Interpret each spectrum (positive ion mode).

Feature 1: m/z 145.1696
(100.112 100%) C6H14N+ (C2H7N lost)
(122.019 36%)
(84.960 22%)
(121.966 18%)
(123.964 13%)
(128.019 11%)
(101.116 10%)
(99.044 9%)
(100.076 7%)
(81.034 7%)
Best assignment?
Likely formula C8H20N2 ([M+H]+, ion C8H21N2+). RT 125 s.

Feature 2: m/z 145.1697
(100.112 100%) C6H14N+ (C2H7N lost)
(121.966 22%)
(122.019 19%)
(84.960 14%)
(123.964 11%)
(101.116 9%)
(127.112 7%)
(103.956 6%)
(72.081 6%) C4H10N+ (C4H11N lost)
(62.930 5%)
Annotation?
Likely formula C8H20N2 ([M+H]+, ion C8H21N2+). RT 146 s.
Possible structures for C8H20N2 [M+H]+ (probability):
- 0.27 N,N'-diethylbutane-1,4-diamine, CCNCCCCNCC
- 0.73 something else

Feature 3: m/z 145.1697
(100.112 100%) C6H14N+ (C2H7N lost)
(121.966 26%)
(122.019 17%)
(84.960 12%)
(123.964 12%)
(127.112 12%)
(72.081 9%) C4H10N+ (C4H11N lost)
(58.066 7%) C3H8N+ (C5H13N lost)
(93.037 6%)
(101.116 6%)
Identity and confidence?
Likely formula C8H20N2 ([M+H]+, ion C8H21N2+). RT 156 s.
Possible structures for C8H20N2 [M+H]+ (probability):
- 0.27 N,N'-diethylbutane-1,4-diamine, CCNCCCCNCC
- 0.73 something else

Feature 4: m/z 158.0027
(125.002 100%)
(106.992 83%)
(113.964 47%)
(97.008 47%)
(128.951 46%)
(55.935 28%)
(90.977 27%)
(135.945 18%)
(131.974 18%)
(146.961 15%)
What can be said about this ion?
No confident match or formula. RT 162 s.

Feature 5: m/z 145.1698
(100.112 100%) C6H14N+ (C2H7N lost)
(121.966 22%)
(122.019 14%)
(123.964 13%)
(84.960 11%)
(101.116 9%)
(72.081 8%) C4H10N+ (C4H11N lost)
(103.956 7%)
(62.930 5%)
(127.112 4%)
Identity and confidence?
Likely formula C8H20N2 ([M+H]+, ion C8H21N2+). Likely class: Organonitrogen compounds. RT 166 s.
Possible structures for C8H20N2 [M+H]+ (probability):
- 0.28 N,N'-diethylbutane-1,4-diamine, CCNCCCCNCC
- 0.72 something else

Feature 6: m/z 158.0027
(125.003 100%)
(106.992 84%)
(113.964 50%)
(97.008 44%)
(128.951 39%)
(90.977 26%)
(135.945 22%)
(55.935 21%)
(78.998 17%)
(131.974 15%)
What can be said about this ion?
Unknown. RT 172 s.

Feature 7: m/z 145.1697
(100.112 100%) C6H14N+ (C2H7N lost)
(121.966 29%)
(123.964 15%)
(122.019 11%)
(101.116 9%)
(84.960 7%)
(103.956 7%)
(62.930 6%)
(72.081 5%) C4H10N+ (C4H11N lost)
(118.065 5%)
What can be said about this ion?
Likely formula C8H20N2 ([M+H]+, ion C8H21N2+). RT 178 s.
Possible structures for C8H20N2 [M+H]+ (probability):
- 0.27 N,N'-diethylbutane-1,4-diamine, CCNCCCCNCC
- 0.73 something else

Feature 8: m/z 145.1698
(100.112 100%) C6H14N+ (C2H7N lost)
(121.966 36%)
(123.964 15%)
(122.019 11%)
(84.960 10%)
(101.116 7%)
(58.066 6%) C3H8N+ (C5H13N lost)
(72.081 6%) C4H10N+ (C4H11N lost)
(103.956 5%)
(145.170 5%) C8H21N2+ precursor
Annotation?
Likely formula C8H20N2 ([M+H]+, ion C8H21N2+). RT 190 s.
Possible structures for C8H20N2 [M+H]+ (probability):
- 0.27 N,N'-diethylbutane-1,4-diamine, CCNCCCCNCC
- 0.73 something else

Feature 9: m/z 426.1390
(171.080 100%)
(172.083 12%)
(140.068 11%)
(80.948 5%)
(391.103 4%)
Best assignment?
No confident match or formula. RT 197 s.

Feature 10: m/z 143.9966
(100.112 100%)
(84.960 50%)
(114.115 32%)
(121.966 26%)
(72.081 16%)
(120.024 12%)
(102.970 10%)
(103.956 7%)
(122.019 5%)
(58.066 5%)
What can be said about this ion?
No annotation. RT 206 s.

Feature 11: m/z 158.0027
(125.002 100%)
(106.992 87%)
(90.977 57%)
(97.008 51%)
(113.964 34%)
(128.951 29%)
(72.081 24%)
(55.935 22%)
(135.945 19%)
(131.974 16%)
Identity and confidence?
No annotation. RT 207 s.

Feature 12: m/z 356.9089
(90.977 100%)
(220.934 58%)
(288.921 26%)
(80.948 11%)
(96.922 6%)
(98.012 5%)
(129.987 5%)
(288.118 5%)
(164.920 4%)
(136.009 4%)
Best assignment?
Unknown. RT 220 s.

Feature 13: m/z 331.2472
(295.226 100%) C18H31O3+ (2 H2O lost)
(128.953 48%)
(277.215 44%) C18H29O2+ (3 H2O lost)
(121.101 33%) C9H13+
(80.948 33%)
(149.059 32%) C9H9O2+
(95.086 23%) C7H11+
(113.096 22%) C7H13O+
(81.070 22%) C6H9+
(296.230 22%)
Best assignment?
Likely formula C18H34O5 ([M+H]+, ion C18H35O5+). RT 244 s.

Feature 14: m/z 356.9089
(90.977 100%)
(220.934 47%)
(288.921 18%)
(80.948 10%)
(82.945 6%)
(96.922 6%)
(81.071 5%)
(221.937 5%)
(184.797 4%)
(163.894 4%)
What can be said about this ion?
Unassigned. RT 257 s.

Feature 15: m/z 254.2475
(254.247 100%) C16H32NO+ precursor
(69.070 39%) C5H9+
(212.237 37%) C14H30N+ (C2H2O lost)
(83.086 32%) C6H11+
(128.954 23%)
(111.117 20%) C8H15+
(60.045 20%) C2H6NO+
(97.102 19%) C7H13+
(55.055 17%) C4H7+
(57.071 15%) C4H9+
What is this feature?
Composition C16H32NO+; not identified further. RT 266 s.
Possible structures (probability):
- 0.12 N-[(Z)-tetradec-9-enyl]acetamide, CCCCC=CCCCCCCCCNC(C)=O as [M+H]+
- 0.07 N-(3-hydroxytetradecan-2-yl)acetamide, CCCCCCCCCCCC(O)C(C)NC(C)=O as [M+H-H2O]+
- 0.81 something else

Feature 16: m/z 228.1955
(95.086 100%) C7H11+
(175.148 64%) C13H19+ (2 H2O + NH3 lost)
(109.101 61%) C8H13+
(81.070 50%) C6H9+
(83.086 48%) C6H11+
(90.977 46%)
(97.101 32%) C7H13+
(193.158 29%) C13H21O+ (H2O + NH3 lost)
(67.055 26%) C5H7+
(133.101 23%) C10H13+ (C3H13NO2 lost)
Which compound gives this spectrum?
Composition C13H26NO2+; not identified further. RT 274 s.

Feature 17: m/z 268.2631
(268.263 100%) C17H34NO+ precursor
(226.252 50%) C15H32N+ (C2H2O lost)
(69.070 46%) C5H9+
(83.086 41%) C6H11+
(80.948 38%)
(97.101 29%) C7H13+
(60.045 27%) C2H6NO+
(90.977 25%)
(111.117 19%) C8H15+
(57.071 18%) C4H9+
Which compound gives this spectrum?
Composition C17H34NO+; not identified further. RT 279 s.

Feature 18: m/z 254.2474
(254.247 100%) C16H32NO+ precursor
(69.070 46%) C5H9+
(212.237 38%) C14H30N+ (C2H2O lost)
(83.086 27%) C6H11+
(97.102 26%) C7H13+
(60.045 26%) C2H6NO+
(95.086 22%) C7H11+
(57.071 19%) C4H9+
(128.954 18%)
(55.055 17%) C4H7+
What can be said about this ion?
Composition C16H32NO+; not identified further. RT 289 s.
Possible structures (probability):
- 0.12 N-[(Z)-tetradec-9-enyl]acetamide, CCCCC=CCCCCCCCCNC(C)=O as [M+H]+
- 0.07 N-(3-hydroxytetradecan-2-yl)acetamide, CCCCCCCCCCCC(O)C(C)NC(C)=O as [M+H-H2O]+
- 0.81 something else

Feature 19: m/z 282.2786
(282.279 100%) C18H36NO+ precursor
(240.268 43%) C16H34N+ (C2H2O lost)
(69.070 37%) C5H9+
(97.101 34%) C7H13+
(83.086 33%) C6H11+
(57.071 23%) C4H9+
(60.045 18%) C2H6NO+
(80.948 16%)
(71.086 16%) C5H11+
(55.055 13%) C4H7+
What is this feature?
Composition C18H36NO+; not identified further. RT 294 s.
Possible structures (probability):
- 0.44 N-[(E)-hexadec-2-enyl]acetamide, CCCCCCCCCCCCCC=CCNC(C)=O as [M+H]+
- 0.08 N-[(2S,3R)-3-hydroxyhexadecan-2-yl]acetamide, CCCCCCCCCCCCCC(O)C(C)NC(C)=O as [M+H-H2O]+
- 0.48 something else

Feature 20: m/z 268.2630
(268.263 100%) C17H34NO+ precursor
(226.252 39%) C15H32N+ (C2H2O lost)
(80.948 39%)
(83.086 35%) C6H11+
(69.070 34%) C5H9+
(90.977 34%)
(60.045 29%) C2H6NO+
(97.102 18%) C7H13+
(55.055 17%) C4H7+
(132.987 14%)
Identity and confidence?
Composition C17H34NO+; not identified further. RT 301 s.

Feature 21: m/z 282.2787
(282.279 100%) C18H36NO+ precursor
(83.086 38%) C6H11+
(69.070 35%) C5H9+
(97.101 29%) C7H13+
(240.268 28%) C16H34N+ (C2H2O lost)
(60.045 24%) C2H6NO+
(57.071 18%) C4H9+
(71.086 18%) C5H11+
(55.055 15%) C4H7+
(80.948 11%)
Which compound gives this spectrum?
Composition C18H36NO+; not identified further. RT 305 s.
Possible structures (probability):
- 0.44 N-[(E)-hexadec-2-enyl]acetamide, CCCCCCCCCCCCCC=CCNC(C)=O as [M+H]+
- 0.08 N-[(2S,3R)-3-hydroxyhexadecan-2-yl]acetamide, CCCCCCCCCCCCCC(O)C(C)NC(C)=O as [M+H-H2O]+
- 0.48 something else

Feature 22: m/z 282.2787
(282.279 100%) C18H36NO+ precursor
(69.071 30%) C5H9+
(83.086 30%) C6H11+
(60.045 26%) C2H6NO+
(240.269 26%) C16H34N+ (C2H2O lost)
(97.102 15%) C7H13+
(57.071 14%) C4H9+
(161.096 13%)
(90.977 11%)
(159.080 11%)
What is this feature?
Composition C18H36NO+; not identified further. RT 315 s.
Possible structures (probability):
- 0.08 CCCCCCC=CCCCCCCCCNC(C)=O as [M+H]+ (in silico)
- 0.04 N-[(2S,3R)-3-hydroxyhexadecan-2-yl]acetamide, CCCCCCCCCCCCCC(O)C(C)NC(C)=O as [M+H-H2O]+
- 0.88 something else

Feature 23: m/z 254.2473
(254.247 100%) C16H32NO+ precursor
(212.237 46%) C14H30N+ (C2H2O lost)
(69.070 45%) C5H9+
(83.086 29%) C6H11+
(128.954 28%)
(97.102 20%) C7H13+
(55.055 20%) C4H7+
(57.071 19%) C4H9+
(111.117 14%) C8H15+
(60.045 11%) C2H6NO+
Annotation?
Composition C16H32NO+; not identified further. RT 335 s.
Possible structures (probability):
- 0.12 N-[(Z)-tetradec-9-enyl]acetamide, CCCCC=CCCCCCCCCNC(C)=O as [M+H]+
- 0.07 N-(3-hydroxytetradecan-2-yl)acetamide, CCCCCCCCCCCC(O)C(C)NC(C)=O as [M+H-H2O]+
- 0.81 something else

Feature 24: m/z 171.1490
(100.112 100%) C6H14N+ (C3H5NO lost)
(171.149 28%) C9H19N2O+ precursor
(89.071 23%) C3H9N2O+ (C6H10 lost)
(149.940 19%)
(72.045 14%) C3H6NO+ (C6H13N lost)
(128.143 10%) C8H18N+ (HNCO lost)
(101.116 7%)
(131.930 6%)
(88.953 6%)
(148.977 5%)
Identity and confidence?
Likely formula C9H18N2O ([M+H]+, ion C9H19N2O+). RT 348 s.
Possible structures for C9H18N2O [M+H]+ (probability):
- 0.21 2-amino-N-cyclohexylpropanamide, CC(N)C(=O)NC1CCCCC1
- 0.79 something else

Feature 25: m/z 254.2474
(254.247 100%) C16H32NO+ precursor
(69.070 45%) C5H9+
(212.237 41%) C14H30N+ (C2H2O lost)
(83.086 33%) C6H11+
(57.071 24%) C4H9+
(80.948 22%)
(60.045 21%) C2H6NO+
(97.101 20%) C7H13+
(128.954 19%)
(90.977 18%)
Identity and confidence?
Composition C16H32NO+; not identified further. RT 355 s.
Possible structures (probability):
- 0.12 N-[(Z)-tetradec-9-enyl]acetamide, CCCCC=CCCCCCCCCNC(C)=O as [M+H]+
- 0.07 N-(3-hydroxytetradecan-2-yl)acetamide, CCCCCCCCCCCC(O)C(C)NC(C)=O as [M+H-H2O]+
- 0.81 something else

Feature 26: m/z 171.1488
(100.112 100%) C6H14N+ (C3H5NO lost)
(171.149 39%) C9H19N2O+ precursor
(89.071 34%) C3H9N2O+ (C6H10 lost)
(149.940 27%)
(131.930 14%)
(72.045 13%) C3H6NO+ (C6H13N lost)
(101.116 9%)
(130.061 8%)
(128.143 7%) C8H18N+ (HNCO lost)
(72.081 6%) C4H10N+ (C5H9NO lost)
Which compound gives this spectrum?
Likely formula C9H18N2O ([M+H]+, ion C9H19N2O+). RT 370 s.
Possible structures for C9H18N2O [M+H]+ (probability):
- 0.21 2-amino-N-cyclohexylpropanamide, CC(N)C(=O)NC1CCCCC1
- 0.79 something else

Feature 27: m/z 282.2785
(282.278 100%) C18H36NO+ precursor
(69.070 42%) C5H9+
(83.086 34%) C6H11+
(240.268 29%) C16H34N+ (C2H2O lost)
(57.071 28%) C4H9+
(90.977 26%)
(97.102 24%) C7H13+
(85.102 15%) C6H13+
(71.086 13%) C5H11+
(111.117 13%) C8H15+
What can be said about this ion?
Composition C18H36NO+; not identified further. RT 379 s.
Possible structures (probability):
- 0.44 N-[(E)-hexadec-2-enyl]acetamide, CCCCCCCCCCCCCC=CCNC(C)=O as [M+H]+
- 0.08 N-[(2S,3R)-3-hydroxyhexadecan-2-yl]acetamide, CCCCCCCCCCCCCC(O)C(C)NC(C)=O as [M+H-H2O]+
- 0.48 something else

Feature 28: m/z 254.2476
(254.247 100%) C16H32NO+ precursor
(212.237 35%) C14H30N+ (C2H2O lost)
(60.045 33%) C2H6NO+
(69.070 32%) C5H9+
(83.086 27%) C6H11+
(97.102 17%) C7H13+
(57.071 15%) C4H9+
(111.117 14%) C8H15+
(90.977 11%)
(85.102 10%) C6H13+
Identity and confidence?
Composition C16H32NO+; not identified further. RT 387 s.
Possible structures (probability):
- 0.12 N-[(Z)-tetradec-9-enyl]acetamide, CCCCC=CCCCCCCCCNC(C)=O as [M+H]+
- 0.07 N-(3-hydroxytetradecan-2-yl)acetamide, CCCCCCCCCCCC(O)C(C)NC(C)=O as [M+H-H2O]+
- 0.81 something else

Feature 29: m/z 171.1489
(100.112 100%) C6H14N+ (C3H5NO lost)
(171.149 33%) C9H19N2O+ precursor
(89.071 33%) C3H9N2O+ (C6H10 lost)
(149.940 24%)
(131.930 15%)
(128.143 12%) C8H18N+ (HNCO lost)
(72.045 12%) C3H6NO+ (C6H13N lost)
(130.061 9%)
(90.904 8%)
(101.116 7%)
Annotation?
Likely formula C9H18N2O ([M+H]+, ion C9H19N2O+). RT 395 s.
Possible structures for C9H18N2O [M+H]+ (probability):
- 0.21 2-amino-N-cyclohexylpropanamide, CC(N)C(=O)NC1CCCCC1
- 0.79 something else

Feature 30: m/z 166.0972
(124.087 100%) C6H10N3+ (C2H2O lost)
(166.097 46%) C8H12N3O+ precursor
(125.071 14%) C6H9N2O+ (C2H3N lost)
(84.960 11%)
(83.061 10%) C4H7N2+ (C4H5NO lost)
(148.087 8%) C8H10N3+ (H2O lost)
(59.061 7%) C2H7N2+
(125.090 7%)
(80.948 5%)
(107.061 5%) C6H7N2+ (C2H5NO lost)
Best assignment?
Likely formula C8H11N3O ([M+H]+, ion C8H12N3O+). RT 406 s.
Possible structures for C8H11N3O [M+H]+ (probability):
- 0.08 N-(2,4-diaminophenyl)acetamide, CC(=O)Nc1ccc(N)cc1N
- 0.05 CC(=O)Nc1cnc(C)nc1C (in silico)
- 0.03 N-(2,5-dimethylpyrimidin-4-yl)acetamide, CC(=O)Nc1nc(C)ncc1C (in silico)
- 0.84 something else

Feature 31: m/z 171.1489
(100.112 100%) C6H14N+ (C3H5NO lost)
(149.940 31%)
(171.149 31%) C9H19N2O+ precursor
(89.071 24%) C3H9N2O+ (C6H10 lost)
(72.045 14%) C3H6NO+ (C6H13N lost)
(130.061 14%)
(131.930 13%)
(128.143 9%) C8H18N+ (HNCO lost)
(72.081 6%) C4H10N+ (C5H9NO lost)
(90.904 5%)
Which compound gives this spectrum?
Likely formula C9H18N2O ([M+H]+, ion C9H19N2O+). RT 408 s.
Possible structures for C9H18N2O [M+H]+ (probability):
- 0.21 2-amino-N-cyclohexylpropanamide, CC(N)C(=O)NC1CCCCC1
- 0.79 something else

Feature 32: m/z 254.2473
(254.247 100%) C16H32NO+ precursor
(212.237 45%) C14H30N+ (C2H2O lost)
(69.070 31%) C5H9+
(83.086 30%) C6H11+
(111.117 21%) C8H15+
(97.102 19%) C7H13+
(60.045 18%) C2H6NO+
(55.055 17%) C4H7+
(57.071 12%) C4H9+
(185.889 11%)
What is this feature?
Composition C16H32NO+; not identified further. RT 408 s.
Possible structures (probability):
- 0.18 N-[(Z)-tetradec-9-enyl]acetamide, CCCCC=CCCCCCCCCNC(C)=O as [M+H]+
- 0.11 N-(3-hydroxytetradecan-2-yl)acetamide, CCCCCCCCCCCC(O)C(C)NC(C)=O as [M+H-H2O]+
- 0.71 something else

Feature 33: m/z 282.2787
(282.279 100%) C18H36NO+ precursor
(240.268 30%) C16H34N+ (C2H2O lost)
(69.070 27%) C5H9+
(83.086 26%) C6H11+
(184.889 26%)
(97.101 25%) C7H13+
(60.045 24%) C2H6NO+
(90.977 23%)
(57.071 16%) C4H9+
(55.055 12%) C4H7+
What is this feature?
Composition C18H36NO+; not identified further. RT 412 s.

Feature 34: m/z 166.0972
(124.087 100%) C6H10N3+ (C2H2O lost)
(166.097 38%) C8H12N3O+ precursor
(125.071 16%) C6H9N2O+ (C2H3N lost)
(83.061 10%) C4H7N2+ (C4H5NO lost)
(125.090 8%)
(148.087 7%) C8H10N3+ (H2O lost)
(59.061 5%) C2H7N2+
(107.060 5%) C6H7N2+ (C2H5NO lost)
(80.948 4%)
(149.071 4%) C8H9N2O+ (NH3 lost)
Annotation?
Likely formula C8H11N3O ([M+H]+, ion C8H12N3O+). RT 427 s.
Possible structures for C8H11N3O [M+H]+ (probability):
- 0.09 N-(2,5-dimethylpyrimidin-4-yl)acetamide, CC(=O)Nc1nc(C)ncc1C (in silico)
- 0.04 CC(=O)Nc1cnc(C)nc1C (in silico)
- 0.04 CC(=O)Nc1nc(C)cnc1C (in silico)
- 0.83 something else

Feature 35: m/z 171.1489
(100.112 100%) C6H14N+ (C3H5NO lost)
(149.940 15%)
(171.149 14%) C9H19N2O+ precursor
(89.071 14%) C3H9N2O+ (C6H10 lost)
(128.143 12%) C8H18N+ (HNCO lost)
(130.061 11%)
(72.045 7%) C3H6NO+ (C6H13N lost)
(131.930 7%)
(101.116 6%)
(90.904 5%)
Which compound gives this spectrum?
Likely formula C9H18N2O ([M+H]+, ion C9H19N2O+). RT 431 s.
Possible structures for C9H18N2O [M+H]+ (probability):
- 0.21 2-amino-N-cyclohexylpropanamide, CC(N)C(=O)NC1CCCCC1
- 0.79 something else

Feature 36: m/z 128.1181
(111.092 100%) C6H11N2+ (NH3 lost)
(70.066 68%) C4H8N+ (C2H6N2 lost)
(85.076 40%) C4H9N2+ (C2H5N lost)
(59.061 23%) C2H7N2+ (C4H7N lost)
(60.045 14%)
(85.040 13%)
(128.118 13%) C6H14N3+ precursor
(100.112 9%)
(87.092 8%) C4H11N2+ (C2H3N lost)
(88.076 7%)
What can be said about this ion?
Composition C6H14N3+; not identified further. RT 432 s.
Possible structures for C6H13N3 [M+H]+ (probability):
- 0.10 2-(2-methyl-4,5-dihydroimidazol-1-yl)ethanamine, CC1=NCCN1CCN
- 0.90 something else

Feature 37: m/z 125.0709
(125.071 100%) C6H9N2O+ precursor
(84.045 33%) C4H6NO+ (C2H3N lost)
(83.061 2%) C4H7N2+ (C2H2O lost)
(107.061 1%) C6H7N2+ (H2O lost)
What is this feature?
Composition C6H9N2O+; not identified further. RT 435 s.

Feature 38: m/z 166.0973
(124.087 100%) C6H10N3+ (C2H2O lost)
(166.097 42%) C8H12N3O+ precursor
(125.071 16%) C6H9N2O+ (C2H3N lost)
(125.082 13%)
(125.090 7%)
(149.071 6%) C8H9N2O+ (NH3 lost)
(83.061 6%) C4H7N2+ (C4H5NO lost)
(148.087 5%) C8H10N3+ (H2O lost)
What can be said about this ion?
Likely formula C8H11N3O ([M+H]+, ion C8H12N3O+). RT 437 s.
Possible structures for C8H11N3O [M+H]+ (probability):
- 0.09 N-(2,5-dimethylpyrimidin-4-yl)acetamide, CC(=O)Nc1nc(C)ncc1C (in silico)
- 0.04 CC(=O)Nc1cnc(C)nc1C (in silico)
- 0.04 CC(=O)Nc1nc(C)cnc1C (in silico)
- 0.83 something else

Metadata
Species: Homo sapiens
Acquired on: Q Exactive
Material: blood plasma
Study: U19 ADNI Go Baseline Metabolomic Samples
